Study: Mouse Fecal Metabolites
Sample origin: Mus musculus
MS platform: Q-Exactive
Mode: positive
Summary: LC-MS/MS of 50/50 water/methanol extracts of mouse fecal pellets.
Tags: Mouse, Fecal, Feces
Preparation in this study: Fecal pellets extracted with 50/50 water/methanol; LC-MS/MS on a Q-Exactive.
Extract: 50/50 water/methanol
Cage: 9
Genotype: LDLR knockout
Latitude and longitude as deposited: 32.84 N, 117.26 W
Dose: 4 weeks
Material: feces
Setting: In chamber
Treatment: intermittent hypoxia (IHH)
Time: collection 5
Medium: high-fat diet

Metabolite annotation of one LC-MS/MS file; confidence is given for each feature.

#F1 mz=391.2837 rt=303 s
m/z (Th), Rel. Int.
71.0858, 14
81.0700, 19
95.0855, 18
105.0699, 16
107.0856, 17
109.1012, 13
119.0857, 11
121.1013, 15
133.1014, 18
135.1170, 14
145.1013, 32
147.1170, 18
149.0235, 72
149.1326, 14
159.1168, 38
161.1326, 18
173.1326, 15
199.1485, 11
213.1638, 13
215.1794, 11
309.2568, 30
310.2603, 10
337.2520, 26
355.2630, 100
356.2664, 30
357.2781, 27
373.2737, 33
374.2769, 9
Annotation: The ion is C24H39O4+. (p = 1.00).
Assigned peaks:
- 373.2737 C24H37O3+
- 355.2630 C24H35O2+
- 337.2520 C24H33O+
- 309.2568 C23H33+
- 215.1794 C16H23+
- 213.1638 C16H21+
- 199.1485 C15H19+
- 173.1326 C13H17+
- 161.1326 C12H17+
- 159.1168 C12H15+
- 149.1326 C11H17+
- 149.0235 C8H5O3+
- 147.1170 C11H15+
- 145.1013 C11H13+
- 135.1170 C10H15+
- 119.0857 C9H11+
- 109.1012 C8H13+
- 107.0856 C8H11+
- 105.0699 C8H9+
- 95.0855 C7H11+
- 81.0700 C6H9+
- 71.0858 C5H11+

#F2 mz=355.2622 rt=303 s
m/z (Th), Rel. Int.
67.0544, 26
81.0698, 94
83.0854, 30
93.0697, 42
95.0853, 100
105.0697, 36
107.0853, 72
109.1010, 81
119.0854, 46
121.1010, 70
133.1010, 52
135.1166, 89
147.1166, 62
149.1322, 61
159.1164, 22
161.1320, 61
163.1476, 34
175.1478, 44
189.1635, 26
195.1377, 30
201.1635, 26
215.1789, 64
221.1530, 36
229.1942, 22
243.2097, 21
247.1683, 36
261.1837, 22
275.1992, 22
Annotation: The ion is C24H35O2+. Possibly formed in the source. (p = 1.00).
Assigned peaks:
- 275.1992 C18H27O2+
- 261.1837 C17H25O2+
- 247.1683 C16H23O2+
- 243.2097 C18H27+
- 229.1942 C17H25+
- 221.1530 C14H21O2+
- 215.1789 C16H23+
- 201.1635 C15H21+
- 195.1377 C12H19O2+
- 189.1635 C14H21+
- 175.1478 C13H19+
- 163.1476 C12H19+
- 161.1320 C12H17+
- 159.1164 C12H15+
- 149.1322 C11H17+
- 147.1166 C11H15+
- 135.1166 C10H15+
- 119.0854 C9H11+
- 109.1010 C8H13+
- 107.0853 C8H11+
- 105.0697 C8H9+
- 95.0853 C7H11+
- 93.0697 C7H9+
- 83.0854 C6H11+
- 81.0698 C6H9+
- 67.0544 C5H7+

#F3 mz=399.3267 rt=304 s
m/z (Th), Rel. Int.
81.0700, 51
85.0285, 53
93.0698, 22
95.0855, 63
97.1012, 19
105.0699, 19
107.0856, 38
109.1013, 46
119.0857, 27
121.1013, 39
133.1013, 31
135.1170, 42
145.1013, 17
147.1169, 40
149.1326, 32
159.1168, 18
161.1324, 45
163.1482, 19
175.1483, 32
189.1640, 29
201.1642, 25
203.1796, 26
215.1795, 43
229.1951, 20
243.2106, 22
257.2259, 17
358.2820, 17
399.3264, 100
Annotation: Ion formula probably C27H43O2+. (p = 0.80).
Assigned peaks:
- 399.3264 C27H43O2+ (precursor)
- 257.2259 C19H29+
- 243.2106 C18H27+
- 229.1951 C17H25+
- 215.1795 C16H23+
- 203.1796 C15H23+
- 201.1642 C15H21+
- 189.1640 C14H21+
- 175.1483 C13H19+
- 163.1482 C12H19+
- 161.1324 C12H17+
- 159.1168 C12H15+
- 149.1326 C11H17+
- 147.1169 C11H15+
- 145.1013 C11H13+
- 135.1170 C10H15+
- 119.0857 C9H11+
- 109.1013 C8H13+
- 107.0856 C8H11+
- 105.0699 C8H9+
- 97.1012 C7H13+
- 95.0855 C7H11+
- 93.0698 C7H9+
- 85.0285 C4H5O2+
- 81.0700 C6H9+

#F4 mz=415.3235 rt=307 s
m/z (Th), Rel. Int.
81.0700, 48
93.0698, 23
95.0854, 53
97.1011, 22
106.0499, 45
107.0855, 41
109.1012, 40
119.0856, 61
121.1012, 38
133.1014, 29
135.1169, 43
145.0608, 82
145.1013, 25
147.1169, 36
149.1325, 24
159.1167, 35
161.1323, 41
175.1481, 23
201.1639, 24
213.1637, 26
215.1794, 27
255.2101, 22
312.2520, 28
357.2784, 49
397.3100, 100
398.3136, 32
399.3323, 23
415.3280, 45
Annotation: The ion is C27H43O3+. (p = 1.00).
Assigned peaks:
- 397.3100 C27H41O2+
- 357.2784 C24H37O2+
- 255.2101 C19H27+
- 215.1794 C16H23+
- 213.1637 C16H21+
- 201.1639 C15H21+
- 175.1481 C13H19+
- 161.1323 C12H17+
- 159.1167 C12H15+
- 149.1325 C11H17+
- 147.1169 C11H15+
- 145.1013 C11H13+
- 135.1169 C10H15+
- 119.0856 C9H11+
- 109.1012 C8H13+
- 107.0855 C8H11+
- 97.1011 C7H13+
- 95.0854 C7H11+
- 93.0698 C7H9+
- 81.0700 C6H9+

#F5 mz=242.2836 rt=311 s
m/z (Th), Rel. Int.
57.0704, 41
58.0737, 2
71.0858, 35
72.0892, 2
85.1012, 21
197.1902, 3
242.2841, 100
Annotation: The ion is C16H36N+. Class: Organonitrogen compounds. (p = 1.00).
Assigned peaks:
- 242.2841 C16H36N+ (precursor)
- 85.1012 C6H13+
- 71.0858 C5H11+
- 57.0704 C4H9+

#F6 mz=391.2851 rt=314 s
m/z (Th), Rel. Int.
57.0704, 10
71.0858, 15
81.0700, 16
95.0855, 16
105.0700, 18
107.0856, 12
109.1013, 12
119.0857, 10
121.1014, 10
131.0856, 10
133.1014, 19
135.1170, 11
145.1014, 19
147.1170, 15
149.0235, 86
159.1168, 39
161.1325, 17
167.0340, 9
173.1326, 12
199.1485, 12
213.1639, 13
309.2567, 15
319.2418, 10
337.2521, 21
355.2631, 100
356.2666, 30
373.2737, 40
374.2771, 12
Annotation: The ion is C24H39O4+. (p = 1.00).
Assigned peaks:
- 373.2737 C24H37O3+
- 355.2631 C24H35O2+
- 337.2521 C24H33O+
- 319.2418 C24H31+
- 309.2567 C23H33+
- 213.1639 C16H21+
- 199.1485 C15H19+
- 173.1326 C13H17+
- 167.0340 C8H7O4+
- 161.1325 C12H17+
- 159.1168 C12H15+
- 149.0235 C8H5O3+
- 147.1170 C11H15+
- 145.1014 C11H13+
- 135.1170 C10H15+
- 131.0856 C10H11+
- 119.0857 C9H11+
- 109.1013 C8H13+
- 107.0856 C8H11+
- 105.0700 C8H9+
- 95.0855 C7H11+
- 81.0700 C6H9+
- 71.0858 C5H11+
- 57.0704 C4H9+

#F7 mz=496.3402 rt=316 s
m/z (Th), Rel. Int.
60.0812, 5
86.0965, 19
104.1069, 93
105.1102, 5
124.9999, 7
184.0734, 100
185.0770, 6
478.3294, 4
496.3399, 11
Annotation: Fragments are those of a lysophosphatidylcholine. Mass fits LPC 16:0, C24H50NO7P, as [M+H]+.
Assigned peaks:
- 496.3399 C24H51NO7P+ (precursor)
- 478.3294 C24H49NO6P+
- 184.0734 C5H15NO4P+
- 124.9999 C2H6O4P+
- 104.1069 C5H14NO+
- 86.0965 C5H12N+
- 60.0812 C3H10N+

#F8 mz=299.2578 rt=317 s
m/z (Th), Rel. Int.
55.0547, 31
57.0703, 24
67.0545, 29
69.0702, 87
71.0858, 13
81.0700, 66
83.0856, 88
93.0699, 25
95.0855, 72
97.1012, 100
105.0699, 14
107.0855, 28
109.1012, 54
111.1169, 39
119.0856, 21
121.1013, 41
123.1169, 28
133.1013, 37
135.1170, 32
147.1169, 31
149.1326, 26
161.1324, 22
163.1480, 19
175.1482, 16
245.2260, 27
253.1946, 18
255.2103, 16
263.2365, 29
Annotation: The ion is C18H35O3+. (p = 1.00).
Assigned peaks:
- 263.2365 C18H31O+
- 245.2260 C18H29+
- 163.1480 C12H19+
- 161.1324 C12H17+
- 149.1326 C11H17+
- 147.1169 C11H15+
- 135.1170 C10H15+
- 123.1169 C9H15+
- 119.0856 C9H11+
- 111.1169 C8H15+
- 109.1012 C8H13+
- 107.0855 C8H11+
- 105.0699 C8H9+
- 97.1012 C7H13+
- 95.0855 C7H11+
- 93.0699 C7H9+
- 83.0856 C6H11+
- 81.0700 C6H9+
- 71.0858 C5H11+
- 69.0702 C5H9+
- 67.0545 C5H7+
- 57.0703 C4H9+
- 55.0547 C4H7+

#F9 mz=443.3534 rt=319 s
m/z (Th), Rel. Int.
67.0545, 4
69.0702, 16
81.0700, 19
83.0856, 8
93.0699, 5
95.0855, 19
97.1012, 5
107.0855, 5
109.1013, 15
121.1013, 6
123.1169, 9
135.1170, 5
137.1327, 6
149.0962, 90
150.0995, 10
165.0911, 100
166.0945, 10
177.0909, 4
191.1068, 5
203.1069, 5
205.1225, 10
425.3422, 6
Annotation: The ion is C29H47O3+. (p = 0.99).
Assigned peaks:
- 425.3422 C29H45O2+
- 205.1225 C13H17O2+
- 203.1069 C13H15O2+
- 191.1068 C12H15O2+
- 177.0909 C11H13O2+
- 165.0911 C10H13O2+
- 149.0962 C10H13O+
- 137.1327 C10H17+
- 135.1170 C10H15+
- 123.1169 C9H15+
- 109.1013 C8H13+
- 107.0855 C8H11+
- 97.1012 C7H13+
- 95.0855 C7H11+
- 93.0699 C7H9+
- 83.0856 C6H11+
- 81.0700 C6H9+
- 69.0702 C5H9+
- 67.0545 C5H7+

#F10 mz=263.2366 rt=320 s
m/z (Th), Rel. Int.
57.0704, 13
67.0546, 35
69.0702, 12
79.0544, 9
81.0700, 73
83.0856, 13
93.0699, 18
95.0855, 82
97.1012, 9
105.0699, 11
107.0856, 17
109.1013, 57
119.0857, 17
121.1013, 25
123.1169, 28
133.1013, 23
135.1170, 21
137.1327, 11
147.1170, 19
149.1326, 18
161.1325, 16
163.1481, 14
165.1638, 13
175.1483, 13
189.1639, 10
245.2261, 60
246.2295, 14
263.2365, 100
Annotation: The ion is C18H31O+. (p = 1.00).
Assigned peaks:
- 263.2365 C18H31O+ (precursor)
- 245.2261 C18H29+
- 189.1639 C14H21+
- 175.1483 C13H19+
- 165.1638 C12H21+
- 163.1481 C12H19+
- 161.1325 C12H17+
- 149.1326 C11H17+
- 147.1170 C11H15+
- 137.1327 C10H17+
- 135.1170 C10H15+
- 123.1169 C9H15+
- 119.0857 C9H11+
- 109.1013 C8H13+
- 107.0856 C8H11+
- 105.0699 C8H9+
- 97.1012 C7H13+
- 95.0855 C7H11+
- 93.0699 C7H9+
- 83.0856 C6H11+
- 81.0700 C6H9+
- 79.0544 C6H7+
- 69.0702 C5H9+
- 67.0546 C5H7+
- 57.0704 C4H9+

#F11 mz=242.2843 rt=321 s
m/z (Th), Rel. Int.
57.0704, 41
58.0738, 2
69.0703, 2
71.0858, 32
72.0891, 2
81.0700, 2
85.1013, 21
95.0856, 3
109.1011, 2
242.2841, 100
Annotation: The ion is C16H36N+. Class: Organonitrogen compounds. (p = 1.00).
Assigned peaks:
- 242.2841 C16H36N+ (precursor)
- 85.1013 C6H13+
- 71.0858 C5H11+
- 69.0703 C5H9+
- 57.0704 C4H9+

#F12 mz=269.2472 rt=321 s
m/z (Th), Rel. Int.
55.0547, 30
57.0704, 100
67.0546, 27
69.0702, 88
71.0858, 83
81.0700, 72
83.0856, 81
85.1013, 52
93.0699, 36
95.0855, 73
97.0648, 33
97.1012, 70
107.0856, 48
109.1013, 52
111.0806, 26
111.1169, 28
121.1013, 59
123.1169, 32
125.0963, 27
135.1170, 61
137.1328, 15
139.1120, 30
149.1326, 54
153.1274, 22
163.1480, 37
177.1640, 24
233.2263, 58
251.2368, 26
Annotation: The ion is C17H33O2+. Class: Fatty Acyls. (p = 1.00).
Chance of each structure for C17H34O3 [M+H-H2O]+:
- methyl 7-hydroxyhexadecanoate, CCCCCCCCCC(O)CCCCCC(=O)OC: 0.07
- methyl 10-hydroxyhexadecanoate, CCCCCCC(O)CCCCCCCCC(=O)OC: 0.07
- methyl 8-hydroxyhexadecanoate, CCCCCCCCC(O)CCCCCCC(=O)OC: 0.06
- methyl 6-hydroxyhexadecanoate, CCCCCCCCCCC(O)CCCCC(=O)OC: 0.05
- methyl 9-hydroxyhexadecanoate, CCCCCCCC(O)CCCCCCCC(=O)OC: 0.03
- other: 0.72
Assigned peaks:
- 251.2368 C17H31O+
- 233.2263 C17H29+
- 153.1274 C10H17O+
- 139.1120 C9H15O+
- 137.1328 C10H17+
- 135.1170 C10H15+
- 125.0963 C8H13O+
- 123.1169 C9H15+
- 111.1169 C8H15+
- 111.0806 C7H11O+
- 109.1013 C8H13+
- 107.0856 C8H11+
- 97.1012 C7H13+
- 97.0648 C6H9O+
- 95.0855 C7H11+
- 93.0699 C7H9+
- 85.1013 C6H13+
- 83.0856 C6H11+
- 81.0700 C6H9+
- 71.0858 C5H11+
- 69.0702 C5H9+
- 67.0546 C5H7+
- 57.0704 C4H9+
- 55.0547 C4H7+

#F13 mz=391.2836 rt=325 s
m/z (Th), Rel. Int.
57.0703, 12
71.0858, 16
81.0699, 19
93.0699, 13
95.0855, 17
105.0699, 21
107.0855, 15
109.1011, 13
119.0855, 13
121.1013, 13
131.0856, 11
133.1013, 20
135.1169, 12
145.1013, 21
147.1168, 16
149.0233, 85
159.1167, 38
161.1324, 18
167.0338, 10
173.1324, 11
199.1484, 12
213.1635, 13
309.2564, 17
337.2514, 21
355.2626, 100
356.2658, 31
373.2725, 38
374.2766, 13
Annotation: The ion is C24H39O4+. (p = 1.00).
Assigned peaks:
- 373.2725 C24H37O3+
- 355.2626 C24H35O2+
- 337.2514 C24H33O+
- 309.2564 C23H33+
- 213.1635 C16H21+
- 199.1484 C15H19+
- 173.1324 C13H17+
- 167.0338 C8H7O4+
- 161.1324 C12H17+
- 159.1167 C12H15+
- 149.0233 C8H5O3+
- 147.1168 C11H15+
- 145.1013 C11H13+
- 135.1169 C10H15+
- 131.0856 C10H11+
- 119.0855 C9H11+
- 109.1011 C8H13+
- 107.0855 C8H11+
- 105.0699 C8H9+
- 95.0855 C7H11+
- 93.0699 C7H9+
- 81.0699 C6H9+
- 71.0858 C5H11+
- 57.0703 C4H9+

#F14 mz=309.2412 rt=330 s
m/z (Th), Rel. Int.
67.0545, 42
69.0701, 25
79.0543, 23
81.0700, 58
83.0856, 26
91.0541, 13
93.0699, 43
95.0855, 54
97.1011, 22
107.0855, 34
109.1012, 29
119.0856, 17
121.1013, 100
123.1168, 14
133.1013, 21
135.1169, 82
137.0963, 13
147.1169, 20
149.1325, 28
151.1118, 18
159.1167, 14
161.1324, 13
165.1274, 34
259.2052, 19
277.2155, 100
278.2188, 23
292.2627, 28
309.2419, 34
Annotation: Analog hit: FA 18:1;O methyl ester | [M+H-H2O]+ | delta +13.9793 | +O -H2. Ion formula C19H33O3+. Suggests CH2 oxidized to a carbonyl. The link is tentative.
Assigned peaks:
- 309.2419 C19H33O3+ (precursor)
- 277.2155 C18H29O2+
- 259.2052 C18H27O+
- 165.1274 C11H17O+
- 161.1324 C12H17+
- 151.1118 C10H15O+
- 149.1325 C11H17+
- 147.1169 C11H15+
- 137.0963 C9H13O+
- 135.1169 C10H15+
- 123.1168 C9H15+
- 119.0856 C9H11+
- 109.1012 C8H13+
- 107.0855 C8H11+
- 97.1011 C7H13+
- 95.0855 C7H11+
- 93.0699 C7H9+
- 91.0541 C7H7+
- 83.0856 C6H11+
- 81.0700 C6H9+
- 79.0543 C6H7+
- 69.0701 C5H9+
- 67.0545 C5H7+

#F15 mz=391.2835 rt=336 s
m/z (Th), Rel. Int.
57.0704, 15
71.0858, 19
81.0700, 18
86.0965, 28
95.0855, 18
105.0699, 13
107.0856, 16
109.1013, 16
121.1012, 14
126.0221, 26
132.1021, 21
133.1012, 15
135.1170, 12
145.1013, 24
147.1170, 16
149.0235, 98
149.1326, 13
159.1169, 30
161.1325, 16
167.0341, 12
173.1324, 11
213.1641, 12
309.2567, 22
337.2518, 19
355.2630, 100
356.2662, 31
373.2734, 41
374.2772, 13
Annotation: Precursor ion composition C24H39O4+; no structure assigned.
Assigned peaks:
- 373.2734 C24H37O3+
- 355.2630 C24H35O2+
- 337.2518 C24H33O+
- 309.2567 C23H33+
- 213.1641 C16H21+
- 173.1324 C13H17+
- 167.0341 C8H7O4+
- 161.1325 C12H17+
- 159.1169 C12H15+
- 149.1326 C11H17+
- 149.0235 C8H5O3+
- 147.1170 C11H15+
- 145.1013 C11H13+
- 135.1170 C10H15+
- 109.1013 C8H13+
- 107.0856 C8H11+
- 105.0699 C8H9+
- 95.0855 C7H11+
- 81.0700 C6H9+
- 71.0858 C5H11+
- 57.0704 C4H9+

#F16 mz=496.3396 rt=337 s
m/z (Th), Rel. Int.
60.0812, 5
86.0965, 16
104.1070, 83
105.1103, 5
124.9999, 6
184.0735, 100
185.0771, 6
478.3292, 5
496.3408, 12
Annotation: Level 3: LPC 16:0 | C24H50NO7P | [M+H]+. The spectrum gives chain length, not branching or attachment site.
Assigned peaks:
- 496.3408 C24H51NO7P+ (precursor)
- 478.3292 C24H49NO6P+
- 184.0735 C5H15NO4P+
- 124.9999 C2H6O4P+
- 104.1070 C5H14NO+
- 86.0965 C5H12N+
- 60.0812 C3H10N+

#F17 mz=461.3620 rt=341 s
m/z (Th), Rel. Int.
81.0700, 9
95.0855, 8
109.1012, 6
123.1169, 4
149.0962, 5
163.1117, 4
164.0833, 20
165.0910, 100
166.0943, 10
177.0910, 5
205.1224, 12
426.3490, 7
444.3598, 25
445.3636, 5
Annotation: The ion is C29H49O4+. (p = 1.00).
Assigned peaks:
- 444.3598 C29H48O3+•
- 205.1224 C13H17O2+
- 177.0910 C11H13O2+
- 165.0910 C10H13O2+
- 164.0833 C10H12O2+•
- 163.1117 C11H15O+
- 149.0962 C10H13O+
- 123.1169 C9H15+
- 109.1012 C8H13+
- 95.0855 C7H11+
- 81.0700 C6H9+

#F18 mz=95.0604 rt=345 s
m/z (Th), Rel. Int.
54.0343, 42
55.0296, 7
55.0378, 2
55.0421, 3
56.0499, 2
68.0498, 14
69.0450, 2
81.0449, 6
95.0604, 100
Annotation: The ion is C5H7N2+. (p = 0.92).
Assigned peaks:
- 95.0604 C5H7N2+ (precursor)
- 81.0449 C4H5N2+
- 69.0450 C3H5N2+
- 68.0498 C4H6N+
- 56.0499 C3H6N+
- 55.0296 C2H3N2+
- 54.0343 C3H4N+

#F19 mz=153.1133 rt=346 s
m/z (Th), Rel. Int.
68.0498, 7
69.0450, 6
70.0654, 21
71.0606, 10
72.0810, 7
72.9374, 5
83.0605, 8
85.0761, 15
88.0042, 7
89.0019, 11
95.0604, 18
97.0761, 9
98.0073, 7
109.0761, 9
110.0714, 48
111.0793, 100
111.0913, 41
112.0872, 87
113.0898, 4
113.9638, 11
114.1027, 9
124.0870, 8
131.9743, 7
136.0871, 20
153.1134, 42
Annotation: The ion is C7H13N4+. (p = 1.00).
Assigned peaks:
- 153.1134 C7H13N4+ (precursor)
- 136.0871 C7H10N3+
- 124.0870 C6H10N3+
- 114.1027 C5H12N3+
- 112.0872 C5H10N3+
- 111.0913 C6H11N2+
- 110.0714 C5H8N3+
- 109.0761 C6H9N2+
- 97.0761 C5H9N2+
- 95.0604 C5H7N2+
- 85.0761 C4H9N2+
- 83.0605 C4H7N2+
- 72.0810 C4H10N+
- 71.0606 C3H7N2+
- 70.0654 C4H8N+
- 69.0450 C3H5N2+
- 68.0498 C4H6N+

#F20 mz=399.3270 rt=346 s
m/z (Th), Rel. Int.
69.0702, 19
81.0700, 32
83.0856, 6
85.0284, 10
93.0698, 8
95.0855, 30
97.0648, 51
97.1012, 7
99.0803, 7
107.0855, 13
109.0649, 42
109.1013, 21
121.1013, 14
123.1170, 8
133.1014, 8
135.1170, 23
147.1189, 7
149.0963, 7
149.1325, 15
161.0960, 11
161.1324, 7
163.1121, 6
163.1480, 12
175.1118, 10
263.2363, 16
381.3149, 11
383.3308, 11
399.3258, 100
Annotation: Ion C27H43O2+, likely [M+H]+ of C27H42O2; structure open. (p = 0.88).
Assigned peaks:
- 399.3258 C27H43O2+ (precursor)
- 381.3149 C27H41O+
- 263.2363 C18H31O+
- 175.1118 C12H15O+
- 163.1480 C12H19+
- 163.1121 C11H15O+
- 161.1324 C12H17+
- 161.0960 C11H13O+
- 149.1325 C11H17+
- 149.0963 C10H13O+
- 135.1170 C10H15+
- 123.1170 C9H15+
- 109.1013 C8H13+
- 109.0649 C7H9O+
- 107.0855 C8H11+
- 99.0803 C6H11O+
- 97.1012 C7H13+
- 97.0648 C6H9O+
- 95.0855 C7H11+
- 93.0698 C7H9+
- 85.0284 C4H5O2+
- 83.0856 C6H11+
- 81.0700 C6H9+
- 69.0702 C5H9+

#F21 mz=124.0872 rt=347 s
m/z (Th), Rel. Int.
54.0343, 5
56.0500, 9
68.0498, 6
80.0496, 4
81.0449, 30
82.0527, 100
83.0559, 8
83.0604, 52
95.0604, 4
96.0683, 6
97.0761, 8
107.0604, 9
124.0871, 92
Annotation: The ion is C6H10N3+. (p = 1.00).
Assigned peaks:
- 124.0871 C6H10N3+ (precursor)
- 107.0604 C6H7N2+
- 97.0761 C5H9N2+
- 95.0604 C5H7N2+
- 83.0604 C4H7N2+
- 81.0449 C4H5N2+
- 80.0496 C5H6N+
- 68.0498 C4H6N+
- 56.0500 C3H6N+
- 54.0343 C3H4N+

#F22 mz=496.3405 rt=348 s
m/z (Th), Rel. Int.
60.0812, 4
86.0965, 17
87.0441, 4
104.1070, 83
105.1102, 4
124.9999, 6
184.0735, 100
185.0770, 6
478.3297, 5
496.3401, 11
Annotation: [M+H]+ of LPC 16:0, C24H50NO7P (rule-based lipid annotation).
Assigned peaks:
- 496.3401 C24H51NO7P+ (precursor)
- 478.3297 C24H49NO6P+
- 184.0735 C5H15NO4P+
- 124.9999 C2H6O4P+
- 104.1070 C5H14NO+
- 87.0441 C4H7O2+
- 86.0965 C5H12N+
- 60.0812 C3H10N+
